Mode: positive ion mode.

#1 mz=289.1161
131.0011	4
143.0868	3
146.0620	5
155.0735	3
156.0790	8	C11H10N+
167.0717	5	C9H11O3+
168.0796	16	C12H10N+
169.0840	5
170.0952	100	C12H12N+
171.0981	12
180.0804	20	C13H10N+
181.0839	5
182.0950	12	C13H12N+
184.0724	3
188.0668	3
198.0870	7
208.0752	6	C14H10NO+ loss of CH7NO3
210.0880	13
212.0691	3
216.0997	23	C13H14NO2+ loss of C2H3NO2
226.0833	9
Annotation?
C15H17N2O4+; most likely C15H16N2O4 as [M+H]+. No structure assigned. Confidence 0.99. tR 197 s.
Candidates for C15H16N2O4 [M+H]+, with the chance of each: O=C(O)CCC1NC(C(=O)O)Cc2c1[nH]c1ccccc21 0.49; O=C(O)CCC1(C(=O)O)NCCc2c1[nH]c1ccccc21 0.09; other 0.42

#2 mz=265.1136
70.0694	14
84.0840	13
86.0999	4
91.0567	5
93.0761	5
95.0899	3
103.0550	8	C8H7+
116.0717	19	C5H10NO2+
120.0813	100	C8H10N+
121.0831	7
129.1025	30	C6H13N2O+
130.1072	6
226.1531	7
What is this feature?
The ion is C11H18N2NaO4+. Class: Carboxylic acids and derivatives. Another ion of the same compound would help confirm this. Confidence 0.94. tR 202 s.

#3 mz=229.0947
115.0596	4
128.9495	3
153.9547	3
158.0942	11
182.0848	3
183.0907	100	C12H11N2+ loss of CH2O2
184.0947	12
185.1053	26	C12H13N2+ loss of CO2
211.0846	33	C13H11N2O+ loss of H2O
229.0946	54	precursor
Which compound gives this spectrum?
C13H13N2O2+; most likely C13H12N2O2 as [M+H]+. No structure assigned. Confidence 0.97. tR 154 s.

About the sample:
Source given for the study: food metagenome
Instrument: maXis
Preparation in this study: Ethanol extraction; C18 reversed-phase UPLC with Bruker maXis Impact QTOF mass spectrometry.
Study design: Untargeted metabolomics of food samples from a human diet study, extracted with ethanol and analysed by LC-MS on a QTOF instrument.
Material: food
Method: C18 RP-UPLC, Bruker maXis Impact QTOF
Extract: ethanol
Study: ONR - Human Diet - QTOF
Accession: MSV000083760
